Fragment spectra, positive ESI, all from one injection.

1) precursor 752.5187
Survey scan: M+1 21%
86.096 56 C5H12N+
184.073 999
What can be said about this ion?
phosphatidylcholine; PC 34:5; C42H74NO8P; [M+H]+. Elutes at 12.5 min. Collision energy 27.5.

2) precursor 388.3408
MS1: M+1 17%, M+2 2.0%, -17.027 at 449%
57.070 116 C4H9+
71.086 207 C5H11+
89.059 35
101.059 133 C5H9O2+
111.044 222 C6H7O2+
129.054 843 C6H9O3+
133.086 32
147.065 999 C6H11O4+
241.178 31
Annotation?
The ion is C22H46NO4+. Class: Fatty Acyls. Estimated probability 1.00. Elutes at 12.5 min. Collision energy 27.5.

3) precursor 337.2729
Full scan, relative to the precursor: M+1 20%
57.070 457 C4H9+
67.054 387 C5H7+
69.070 750 C5H9+
71.086 430 C5H11+
81.070 800 C6H9+
83.085 970 C6H11+
85.101 287 C6H13+
93.070 255 C7H9+
95.085 760 C7H11+
97.101 999 C7H13+
100.075 263
109.101 517 C8H13+
111.080 210 C7H11O+
111.117 523 C8H15+
114.091 290
121.101 354 C9H13+
123.117 347 C9H15+
135.117 514 C10H15+
149.132 353 C11H17+
303.304 495
321.315 529
337.273 623 precursor
Which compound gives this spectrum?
The ion is C21H37O3+. Estimated probability 0.95. Elutes at 12.5 min. Collision energy 27.5.

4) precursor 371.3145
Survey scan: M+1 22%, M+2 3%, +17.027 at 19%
57.070 158 C4H9+ (piece *CCCC)
71.086 240 C5H11+
101.060 280 C5H9O2+
111.044 358 C6H7O2+
129.054 999 C6H9O3+
147.065 807 C6H11O4+
Identity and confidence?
[M+H]+ of Di(2-ethylhexyl) adipate (C22H42O4); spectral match. CCCCC(CC)COC(=O)CCCCC(=O)OCC(CC)CCCC. (Lipids and lipid-like molecules > Fatty Acyls). Elutes at 12.5 min. Collision energy 27.5.

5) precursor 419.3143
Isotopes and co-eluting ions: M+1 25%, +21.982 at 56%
57.070 502 C4H9+
71.086 999 C5H11+
85.101 598 C6H13+
127.148 49 C9H19+
149.023 981 C8H5O3+
167.034 72 C8H7O4+
What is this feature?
Level 4: C26H42O4 | [M+H]+. Elutes at 12.6 min. Collision energy 27.5.

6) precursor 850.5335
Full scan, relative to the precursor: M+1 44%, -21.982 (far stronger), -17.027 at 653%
86.096 191 C5H12N+
146.982 289 C2H5NaO4P+
184.073 999
397.428 31
577.522 50
645.479 37
667.468 418
763.080 31
Which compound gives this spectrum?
The ion is C48H78NNaO8P+. Class: Glycerophospholipids. Estimated probability 0.97. Elutes at 12.6 min. Collision energy 27.5.

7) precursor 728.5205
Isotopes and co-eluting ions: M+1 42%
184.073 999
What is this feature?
[M+H]+ of PC 32:3, C40H74NO8P (rule-based lipid annotation). Elutes at 12.6 min. Collision energy 27.5.

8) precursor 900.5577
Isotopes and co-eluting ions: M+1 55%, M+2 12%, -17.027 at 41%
67.054 288 C5H7+
81.070 324 C6H9+
83.086 103 C6H11+
91.054 124 C7H7+
93.070 118 C7H9+
95.085 375 C7H11+
105.070 128 C8H9+
107.086 73 C8H11+
109.101 111 C8H13+
119.085 92 C9H11+
121.101 130 C9H13+
123.116 112 C9H15+
133.101 97 C10H13+
137.133 103 C10H17+
147.117 79 C11H15+
190.960 63
203.179 291 C15H23+
337.273 963 C21H37O3+
425.325 91 C25H45O5+
623.501 999
Best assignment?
Level 3: PI 38:6 | C47H79O13P | [M+NH4]+. Only the total of carbons and double bonds is known. Elutes at 12.6 min. Collision energy 27.5.

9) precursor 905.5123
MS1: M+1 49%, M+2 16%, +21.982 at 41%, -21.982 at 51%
81.070 44 C6H9+
283.018 999 C6H13NaO9P+
337.272 39
367.303 37
645.485 70
Which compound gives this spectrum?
Lipid PI 38:6 (C47H79O13P, [M+Na]+); chains and positions are not fixed. Estimated probability 0.94. Elutes at 12.6 min. Collision energy 27.5.

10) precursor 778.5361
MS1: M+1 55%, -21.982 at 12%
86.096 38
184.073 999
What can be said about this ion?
C44H77NO8P+; most likely C44H76NO8P as [M+H]+. No structure assigned. Class: Glycerophospholipids. Estimated probability 0.95. Elutes at 12.7 min. Collision energy 27.5.

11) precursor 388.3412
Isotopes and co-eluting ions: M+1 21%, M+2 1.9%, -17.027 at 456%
57.070 110 C4H9+
71.086 193 C5H11+
101.060 148 C5H9O2+
111.044 220 C6H7O2+
129.054 900 C6H9O3+
147.065 999 C6H11O4+
Identity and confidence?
The ion is C22H46NO4+. Class: Fatty Acyls. Estimated probability 1.00. Elutes at 12.7 min. Collision energy 27.5.

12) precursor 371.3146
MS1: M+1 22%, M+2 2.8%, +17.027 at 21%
57.070 161 C4H9+ (piece *CCCC)
71.086 260 C5H11+
101.060 290 C5H9O2+
111.044 363 C6H7O2+
129.054 999 C6H9O3+
147.065 926 C6H11O4+
Which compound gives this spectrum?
Neutral formula C22H42O4 ([M+H]+); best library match Di(2-ethylhexyl) adipate, SMILES CCCCC(CC)COC(=O)CCCCC(=O)OCC(CC)CCCC. Belongs to Lipids and lipid-like molecules > Fatty Acyls. Elutes at 12.7 min. Collision energy 27.5.

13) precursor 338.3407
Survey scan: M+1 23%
57.070 473 C4H9+
69.070 488 C5H9+
71.086 392 C5H11+
81.070 453 C6H9+
83.085 824 C6H11+
85.101 257 C6H13+
95.085 591 C7H11+
97.065 221 C6H9O+
97.101 886 C7H13+
100.075 269 C5H10NO+
109.101 476 C8H13+
111.080 225 C7H11O+
111.117 557 C8H15+
114.091 353 C6H12NO+
121.101 316 C9H13+
128.107 263 C7H14NO+
135.117 475 C10H15+
149.132 366 C11H17+
163.148 225 C12H19+
303.304 545 C22H39+ loss of H2O + NH3
321.314 607 C22H41O+ loss of NH3
338.341 999 precursor
Annotation?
The ion is C22H44NO+. Class: Fatty Acyls. Estimated probability 1.00. Elutes at 12.7 min. Collision energy 27.5.

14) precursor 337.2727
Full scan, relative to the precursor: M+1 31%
55.055 266 C4H7+
57.034 153 C3H5O+
57.070 129 C4H9+
58.065 98
67.054 381 C5H7+
69.070 440 C5H9+
80.948 281
81.070 757 C6H9+
83.085 568 C6H11+
90.976 262
93.070 117 C7H9+
95.085 654 C7H11+
97.065 97 C6H9O+
97.101 309 C7H13+
107.085 108 C8H11+
109.101 368 C8H13+
111.116 209 C8H15+
119.085 105 C9H11+
121.101 116 C9H13+
123.117 154 C9H15+
147.117 104 C11H15+
337.273 999 precursor
Which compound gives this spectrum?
The ion is C21H37O3+. May be an in-source fragment. Estimated probability 1.00. Elutes at 12.7 min. Collision energy 27.5.

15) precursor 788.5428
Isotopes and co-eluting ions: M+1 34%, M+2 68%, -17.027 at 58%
87.044 44 C4H7O2+
95.085 48 C7H11+
109.101 32
184.073 999
335.256 75
337.273 856 C21H37O3+
339.289 139 C21H39O3+
Best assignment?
The ion is C42H79NO10P+. Class: Glycerophospholipids. Estimated probability 0.98. Elutes at 12.7 min. Collision energy 27.5.

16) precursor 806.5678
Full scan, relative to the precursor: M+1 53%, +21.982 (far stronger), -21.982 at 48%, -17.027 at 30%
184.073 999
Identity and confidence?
PC 38:6, C46H80NO8P, [M+H]+; phosphatidylcholine by its class-specific fragments. Elutes at 12.8 min. Collision energy 27.5.

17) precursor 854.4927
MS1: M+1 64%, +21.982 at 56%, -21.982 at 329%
64.005 34
86.096 50 C5H12N+
120.966 233
184.073 794
185.076 71
207.998 999 C3H8NNaO6P+
294.348 42
581.557 51
613.201 50
669.481 100
Annotation?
C46H74NNaO10P+; most likely C46H74NO10P as [M+Na]+. No structure assigned. Class: Glycerophospholipids. Estimated probability 0.98. Elutes at 12.8 min. Collision energy 27.5.

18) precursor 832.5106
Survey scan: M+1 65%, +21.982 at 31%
67.054 156 C5H7+
81.070 225 C6H9+
91.054 170 C7H7+
93.069 65 C7H9+
95.085 206 C7H11+
105.070 171 C8H9+
117.069 56 C9H9+
119.086 209 C9H11+
121.101 133 C9H13+
131.085 70 C10H11+
133.101 177 C10H13+
147.117 76 C11H15+
167.055 67 C5H11O6+
184.073 999
185.076 128
186.077 80
203.179 185 C15H23+
239.095 59
299.062 77
355.069 205 C18H13NO7+•
361.273 220 C23H37O3+
647.501 250
Identity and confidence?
C46H75NO10P+; most likely C46H74NO10P as [M+H]+. No structure assigned. Class: Glycerophospholipids. Estimated probability 0.94. Elutes at 12.8 min. Collision energy 27.5.

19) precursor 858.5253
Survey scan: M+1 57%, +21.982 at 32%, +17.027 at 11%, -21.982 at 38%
56.889 156
67.054 318 C5H7+
79.054 279 C6H7+
81.070 404 C6H9+
83.086 181 C6H11+
91.054 384 C7H7+
93.070 308 C7H9+
95.085 287 C7H11+
105.070 282 C8H9+
107.086 315 C8H11+
109.101 178 C8H13+
119.085 244 C9H11+
121.101 183 C9H13+
131.085 407 C10H11+
133.101 352 C10H13+
159.117 211 C12H15+
184.073 999
221.805 163
387.290 338 C25H39O3+
501.906 236
595.974 199
673.517 790
Best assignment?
PS 42:9, C48H76NO10P, [M+H]+; phosphatidylserine by its class-specific fragments. Elutes at 12.8 min. Collision energy 27.5.

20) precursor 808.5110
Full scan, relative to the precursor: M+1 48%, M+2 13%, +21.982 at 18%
67.054 117 C5H7+
79.054 59 C6H7+
81.070 175 C6H9+
83.086 35
91.054 55 C7H7+
93.070 129 C7H9+
95.085 139 C7H11+
97.101 38
105.070 44 C8H9+
107.085 36
109.101 35
119.085 39
121.102 44 C9H13+
123.116 53 C9H15+
133.101 67 C10H13+
184.073 999
203.179 53 C15H23+
337.273 289 C21H37O3+
501.716 32
623.503 310 C41H67O4+
630.588 36
681.028 45
Identity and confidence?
phosphatidylserine; PS 38:6; C44H74NO10P; [M+H]+. Elutes at 12.8 min. Collision energy 27.5.

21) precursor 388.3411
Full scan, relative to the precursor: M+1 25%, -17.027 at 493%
57.070 124 C4H9+
71.086 195 C5H11+
101.060 155 C5H9O2+
111.044 218 C6H7O2+
129.054 832 C6H9O3+
147.065 999 C6H11O4+
241.180 38
Identity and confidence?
The ion is C22H46NO4+. Class: Fatty Acyls. Estimated probability 1.00. Elutes at 12.9 min. Collision energy 27.5.

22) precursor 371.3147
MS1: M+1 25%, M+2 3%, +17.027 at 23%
57.070 174 C4H9+ (piece *CCCC)
71.086 256 C5H11+
101.060 286 C5H9O2+
111.044 358 C6H7O2+
129.054 999 C6H9O3+
147.065 921 C6H11O4+
What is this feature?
C22H42O4, seen as [M+H]+. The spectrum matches Di(2-ethylhexyl) adipate, CCCCC(CC)COC(=O)CCCCC(=O)OCC(CC)CCCC (MSI level 2). Compound class: Lipids and lipid-like molecules / Fatty Acyls. Elutes at 12.9 min. Collision energy 27.5.

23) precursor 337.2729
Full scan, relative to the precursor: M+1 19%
55.055 90 C4H7+
57.034 89 C3H5O+
57.070 144 C4H9+
58.066 69
67.054 278 C5H7+
69.070 486 C5H9+
71.085 61 C5H11+
79.054 79 C6H7+
80.948 83
81.070 523 C6H9+
83.085 317 C6H11+
90.976 122
93.070 99 C7H9+
95.086 470 C7H11+
97.101 255 C7H13+
107.085 82 C8H11+
109.101 451 C8H13+
123.116 116 C9H15+
135.116 69 C10H15+
137.132 62 C10H17+
147.117 61 C11H15+
337.273 999 precursor
Which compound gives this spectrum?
The ion is C21H37O3+. May be an in-source fragment. Estimated probability 1.00. Elutes at 12.9 min. Collision energy 27.5.

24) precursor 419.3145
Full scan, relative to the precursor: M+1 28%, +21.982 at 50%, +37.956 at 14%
57.070 456 C4H9+
71.086 997 C5H11+
85.101 493 C6H13+
149.023 999 C8H5O3+
167.033 50 C8H7O4+
Best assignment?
Formula only (level 4): C26H42O4, [M+H]+. Elutes at 12.9 min. Collision energy 27.5.

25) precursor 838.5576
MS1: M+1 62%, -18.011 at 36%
67.054 73 C5H7+
69.070 69 C5H9+
81.070 86 C6H9+
83.086 51 C6H11+
91.054 40 C7H7+
93.070 74 C7H9+
95.085 172 C7H11+
105.070 44 C8H9+
109.101 46 C8H13+
110.989 36
119.947 37
133.101 45 C10H13+
147.116 52 C11H15+
163.149 54 C12H19+
184.073 139
319.387 38
337.273 999 C21H37O3+
339.288 328 C21H39O3+
385.273 164 C25H37O3+
387.288 525 C25H39O3+
443.526 56
490.153 43
Which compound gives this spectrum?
The ion is C46H81NO10P+. Class: Glycerophospholipids. Estimated probability 0.94. Elutes at 12.9 min. Collision energy 27.5.

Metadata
Mass spectrometer: Thermo Q Exactive Orbitrap
Method: positive mode
Run type: pooled QC
Sample metadata: chromatography: Reversed phase; Imtakt Cadenza CD-C18 (150 x 2.1mm, 3um); sample source: Heart; treatment: High Fat Diet
Study: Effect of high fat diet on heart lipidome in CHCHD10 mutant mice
